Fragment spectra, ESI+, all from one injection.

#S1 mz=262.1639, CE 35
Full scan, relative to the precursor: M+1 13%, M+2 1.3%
(85.029;10000) "C4H5O2+"
(262.164;2285) "precursor"
(145.049;1720) "C6H9O4+"
(60.081;768) "C3H10N+"
Which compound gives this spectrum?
[M+H]+ of CAR 5:0;O, C12H23NO5 (rule-based lipid annotation). Only the carbons, unsaturation and extra oxygens of the chain are known. Observed at 4.1 min.

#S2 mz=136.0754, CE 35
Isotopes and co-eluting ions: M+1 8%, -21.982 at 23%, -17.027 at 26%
(91.055;10000) "C7H7+ loss of CH3NO"
(136.076;8774) "precursor"
(119.049;6738) "C8H7O+ loss of NH3"
(118.065;518) "C8H8N+ loss of H2O"
What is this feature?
Ion formula C8H10NO+; adduct and structure open. Observed at 5.5 min.

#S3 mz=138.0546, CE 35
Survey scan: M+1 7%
(138.055;10000) "precursor"
(94.065;273) "C6H8N+ loss of CO2"
(110.060;204) "C6H8NO+ loss of CO"
(93.057;135) "C6H7N+•"
(96.045;113) "C5H6NO+ loss of C2H2O"
(94.930;79)
(120.044;74) "C7H6NO+ loss of H2O"
Annotation?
Ion formula C7H8NO2+; adduct and structure open. Likely class: Pyridines and derivatives. Observed at 5.3 min.

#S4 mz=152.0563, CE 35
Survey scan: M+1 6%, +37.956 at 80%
(152.057;10000) "precursor"
(110.035;393) "C4H4N3O+ loss of CH2N2"
(128.045;279)
(135.030;215) "C5H3N4O+ loss of NH3"
(134.046;119) "C5H4N5+ loss of H2O"
(109.051;109) "C4H5N4+ loss of HNCO"
(92.988;87)
(142.957;81)
(134.061;72)
(54.031;61)
Identity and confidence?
Ion formula C5H6N5O+; adduct and structure open. Likely class: Imidazopyrimidines. Observed at 5.4 min.

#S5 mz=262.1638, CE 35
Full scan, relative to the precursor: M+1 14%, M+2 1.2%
(85.029;10000) "C4H5O2+"
(262.164;2196) "precursor"
(145.049;1898) "C6H9O4+"
(60.081;764) "C3H10N+"
What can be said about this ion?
[M+H]+ of CAR 5:0;O, C12H23NO5 (rule-based lipid annotation). Observed at 4.5 min.

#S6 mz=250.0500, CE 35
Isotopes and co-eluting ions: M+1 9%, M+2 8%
(160.967;10000) "C3H6KO3S+ loss of C4H11NO"
(250.050;5176) "precursor"
(135.962;911) "C4H3KNS+"
(128.048;803)
Which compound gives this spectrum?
Ion formula C7H17KNO4S+; adduct and structure open. This ion alone may not settle the call. Observed at 4.2 min.

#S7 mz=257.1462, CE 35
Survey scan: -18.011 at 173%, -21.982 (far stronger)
(140.068;10000) "C5H11NNaO2+"
(75.910;414)
Identity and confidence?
Ion formula C10H22N2NaO4+; adduct and structure open. This ion alone may not settle the call. Observed at 5.1 min.

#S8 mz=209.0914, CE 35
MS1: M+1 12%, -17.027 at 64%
(94.065;10000) "C6H8N+ from *c1ccccc1N"
(146.060;7383) "C9H8NO+ loss of CH5NO2"
(136.076;5430) "C8H10NO+ from *CC(=O)c1ccccc1N"
(174.055;4673) "C10H8NO2+ loss of H2O + NH3"
(120.044;3323) "C7H6NO+ from *C(=O)c1ccccc1N"
(150.055;3135) "C8H8NO2+ loss of C2H5NO"
(192.065;2729) "C10H10NO3+ loss of NH3"
(74.024;2126) "C2H4NO2+"
(118.065;1537) "C8H8N+ loss of C2H5NO3"
(163.087;679) "C9H11N2O+ loss of CH2O2"
(99.008;663) "C4H3O3+"
(132.045;594) "C8H6NO+ loss of C2H7NO2"
(164.070;513) "C9H10NO2+ loss of CH3NO"
Identity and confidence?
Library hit: Kynurenine; C10H12N2O3; [M+H]+; Nc1ccccc1C(=O)CC(N)C(=O)O. Belongs to Organic oxygen compounds > Organooxygen compounds. Observed at 4.3 min.

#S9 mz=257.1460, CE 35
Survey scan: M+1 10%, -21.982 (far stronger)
(140.068;10000) "C5H11NNaO2+"
(74.097;417) "C4H12N+"
Best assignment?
Ion formula C10H22N2NaO4+; adduct and structure open. Likely class: Carboxylic acids and derivatives. Observed at 4.7 min.

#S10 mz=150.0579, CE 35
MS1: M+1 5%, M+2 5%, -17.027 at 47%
(104.053;10000) "C4H10NS+ loss of CH2O2"
(133.032;6812) "C5H9O2S+ loss of NH3"
(56.050;3394) "C3H6N+ loss of C2H6O2S"
(102.055;2935) "C4H8NO2+ loss of CH4S"
(61.011;2922) "C2H5S+ loss of C3H7NO2"
(150.058;1099) "precursor"
(87.027;806) "C4H7S+ loss of CH5NO2"
(74.061;579) "C3H8NO+ loss of C2H4OS"
(74.024;498) "C2H4NO2+ loss of C3H8S"
What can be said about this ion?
Methionine, C5H11NO2S, [M+H]+, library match (level 2). SMILES CSCCC(N)C(=O)O. Belongs to Organic acids and derivatives > Carboxylic acids and derivatives. Observed at 4.3 min.

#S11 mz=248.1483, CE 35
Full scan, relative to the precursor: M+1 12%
(85.029;10000) "C4H5O2+"
(248.149;2191) "precursor"
(103.039;1583) "C4H7O3+"
(189.076;914) "C8H13O5+ loss of C3H9N"
(60.081;795) "C3H10N+"
(87.044;529)
(145.049;410)
Identity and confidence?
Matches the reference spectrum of CAR 4:0;O: C11H21NO5, ion [M+H]+. Belongs to acylcarnitine. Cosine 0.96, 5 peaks. Observed at 5.1 min.

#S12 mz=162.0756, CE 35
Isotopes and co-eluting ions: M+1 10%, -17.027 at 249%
(84.045;10000) "C4H6NO+ loss of C2H6O3"
(116.071;6450) "C5H10NO2+ loss of CH2O2"
(130.050;3025) "C5H8NO3+ loss of CH4O"
(162.076;926) "precursor"
(103.039;779) "C4H7O3+ loss of C2H5NO"
(145.049;737) "C6H9O4+ loss of NH3"
(56.050;595) "C3H6N+"
(60.082;545)
(116.018;421)
What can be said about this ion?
Level 2: Glutamic acid gamma methyl ester | C6H11NO4 | [M+H]+ | COC(=O)CCC(N)C(=O)O. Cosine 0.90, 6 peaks. Observed at 4.4 min.

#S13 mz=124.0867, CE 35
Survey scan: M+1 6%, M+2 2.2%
(124.087;10000) "precursor"
(83.061;4019) "C4H7N2+ loss of C2H3N"
(97.076;629) "C5H9N2+ loss of HCN"
(95.061;298) "C5H7N2+ loss of CH3N"
(56.050;185) "C3H6N+ loss of C3H4N2"
Which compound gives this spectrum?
Ion formula C6H10N3+; adduct and structure open. Observed at 5.3 min.

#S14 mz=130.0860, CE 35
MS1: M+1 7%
(84.081;10000) "C5H10N+ loss of CH2O2"
(130.086;5010) "precursor"
Which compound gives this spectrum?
C6H12NO2+; most likely C6H11NO2 as [M+H]+. No structure assigned. Likely class: Carboxylic acids and derivatives. Observed at 5.6 min.
Possible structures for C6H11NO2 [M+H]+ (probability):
- 0.33 Pipecolic acid, O=C(O)C1CCCCN1
- 0.67 not listed

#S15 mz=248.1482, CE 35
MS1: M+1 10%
(85.029;10000) "C4H5O2+"
(248.149;1943) "precursor"
(103.039;1517) "C4H7O3+"
(60.081;868) "C3H10N+"
(189.075;842) "C8H13O5+ loss of C3H9N"
(145.049;417)
(144.102;415) "C7H14NO2+"
Identity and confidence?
C11H21NO5, seen as [M+H]+: CAR 4:0;O. Class: acylcarnitine. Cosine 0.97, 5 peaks. Observed at 4.7 min.

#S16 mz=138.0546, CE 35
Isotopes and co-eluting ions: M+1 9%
(138.055;10000) "precursor"
(110.060;375) "C6H8NO+ loss of CO"
(94.065;372) "C6H8N+ loss of CO2"
(94.930;59)
(96.045;53) "C5H6NO+ loss of C2H2O"
(92.050;51) "C6H6N+ loss of CH2O2"
Which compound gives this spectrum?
Ion formula C7H8NO2+; adduct and structure open. Observed at 5.0 min.

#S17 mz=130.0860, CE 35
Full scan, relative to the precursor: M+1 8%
(84.081;10000) "C5H10N+ loss of CH2O2"
(130.086;4949) "precursor"
(74.024;1428) "C2H4NO2+ loss of C4H8"
(74.097;516) "C4H12N+ loss of C2O2"
(88.076;467) "C4H10NO+ loss of C2H2O"
Identity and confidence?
C6H12NO2+; most likely C6H11NO2 as [M+H]+. No structure assigned. Likely class: Carboxylic acids and derivatives. Observed at 5.3 min.
Possible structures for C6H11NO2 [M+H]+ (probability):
- 0.32 Pipecolic acid, O=C(O)C1CCCCN1
- 0.68 not listed

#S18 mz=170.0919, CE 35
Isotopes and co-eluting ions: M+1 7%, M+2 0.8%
(124.087;10000) "C6H10N3+ loss of CH2O2"
(170.092;3894) "precursor"
(109.076;2852) "C6H9N2+ loss of CH3NO2"
(96.068;1472)
(126.103;751) "C6H12N3+ loss of CO2"
(97.076;547) "C5H9N2+ loss of C2H3NO2"
Annotation?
C7H12N3O2+; most likely C7H11N3O2 as [M+H]+. No structure assigned. Likely class: Carboxylic acids and derivatives. Observed at 5.1 min.
Possible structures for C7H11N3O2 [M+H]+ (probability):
- 0.39 3-methylhistidine, Cn1cncc1CC(N)C(=O)O
- 0.19 1-Methyl-L-histidine, Cn1cnc(CC(N)C(=O)O)c1
- 0.42 not listed

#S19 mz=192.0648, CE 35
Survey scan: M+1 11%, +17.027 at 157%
(146.060;10000) "C9H8NO+ loss of CH2O2"
(174.055;4033) "C10H8NO2+ loss of H2O"
(94.065;2529) "C6H8N+ loss of C4H2O3"
(150.055;1886) "C8H8NO2+ loss of C2H2O"
(104.050;1539) "C7H6N+ loss of C3H4O3"
(132.044;1348) "C8H6NO+ loss of C2H4O2"
(99.008;787) "C4H3O3+ loss of C6H7N"
(192.066;532) "precursor"
What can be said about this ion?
Ion formula C10H10NO3+; adduct and structure open. Observed at 4.3 min.

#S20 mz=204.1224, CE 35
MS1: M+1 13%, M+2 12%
(85.029;10000) "C4H5O2+"
(204.123;2023) "precursor"
(145.049;1195) "C6H9O4+ loss of C3H9N"
(60.081;1145) "C3H10N+"
(144.102;481) "C7H14NO2+ loss of C2H4O2"
What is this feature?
Ion formula C9H18NO4+; adduct and structure open. Likely class: Carboxylic acids and derivatives. Observed at 4.1 min.

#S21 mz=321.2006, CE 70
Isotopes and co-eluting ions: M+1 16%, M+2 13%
(85.029;10000) "C4H5O2+"
(60.081;586) "C3H10N+"
What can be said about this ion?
C14H29N2O6+ fits the precursor and fragments; [M+H]+ of C14H28N2O6. Structure not assigned. Observed at 4.7 min.

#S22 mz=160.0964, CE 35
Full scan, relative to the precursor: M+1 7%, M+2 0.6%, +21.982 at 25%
(103.039;10000) "C4H7O3+ loss of C3H7N"
(60.081;4890) "C3H10N+"
(85.029;2593) "C4H5O2+ loss of C3H9NO"
(102.092;2244) "C5H12NO+ loss of C2H2O2"
(110.006;1698)
(100.076;1682) "C5H10NO+ loss of C2H4O2"
(116.071;1473) "C5H10NO2+ loss of C2H4O"
(84.045;1433) "C4H6NO+ loss of C3H8O2"
(56.066;992)
Best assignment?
Ion formula C7H14NO3+; adduct and structure open. Observed at 5.7 min.
Possible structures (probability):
- 0.22 C[N+](C)(C)CC(O)C(=O)C=O as [M]+ (in silico)
- 0.03 3-Dehydrocarnitine, C[N+](C)(C)CC(=O)CC(=O)O as [M+H]+
- 0.75 not listed

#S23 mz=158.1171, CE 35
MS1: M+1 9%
(158.117;10000) "precursor"
(72.081;144) "C4H10N+ loss of C4H6O2"
(112.112;144) "C7H14N+ loss of CH2O2"
(112.021;104)
(98.096;90) "C6H12N+ loss of C2H4O2"
(95.086;88) "C7H11+ loss of CH5NO2"
(58.066;70) "C3H8N+"
Best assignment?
Ion formula C8H16NO2+; adduct and structure open. Observed at 4.4 min.

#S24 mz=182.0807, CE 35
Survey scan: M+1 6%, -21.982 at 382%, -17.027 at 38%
(136.076;10000) "C8H10NO+ tyrosine immonium"
(123.044;3738) "C7H7O2+ loss of C2H5NO"
(119.049;2446) "C8H7O+ loss of CH5NO2"
(165.054;1910) "C9H9O3+ loss of NH3"
(147.044;1367) "C9H7O2+ loss of H2O + NH3"
(109.076;989)
(91.055;925) "C7H7+ benzyl/tropylium"
Which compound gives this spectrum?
Tyrosine, NC(Cc1ccc(O)cc1)C(=O)O; C9H11NO3, [M+H]+. No standard was run. Likely class: Carboxylic acids and derivatives. Observed at 5.4 min.
Possible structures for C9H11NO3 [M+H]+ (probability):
- 0.91 Tyrosine, NC(Cc1ccc(O)cc1)C(=O)O
- 0.09 not listed

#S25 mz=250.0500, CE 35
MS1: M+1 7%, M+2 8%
(160.967;10000) "C3H6KO3S+ loss of C4H11NO"
(250.050;5786) "precursor"
(94.930;2375)
(85.029;933) "C4H5O2+"
(90.010;416)
Annotation?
Ion formula C7H17KNO4S+; adduct and structure open. This ion alone may not settle the call. Observed at 5.3 min.

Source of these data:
Source: Mus musculus
Instrument: Thermo Q Exactive Orbitrap
Preparation in this study: Tissue homogenized in cold 80% methanol, dried, reconstituted in 50% acetonitrile; HILIC (ZIC-pHILIC) on Vanquish UHPLC with Q Exactive, polarity switching, 13C-glucose tracing.
Method: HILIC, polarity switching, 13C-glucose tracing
Genotype: Akita (diabetic dam)
Material: placenta
Sample metadata: chromatography: HILIC; SeQuant ZIC-HILIC (150 x 2.1mm,5um)
Study: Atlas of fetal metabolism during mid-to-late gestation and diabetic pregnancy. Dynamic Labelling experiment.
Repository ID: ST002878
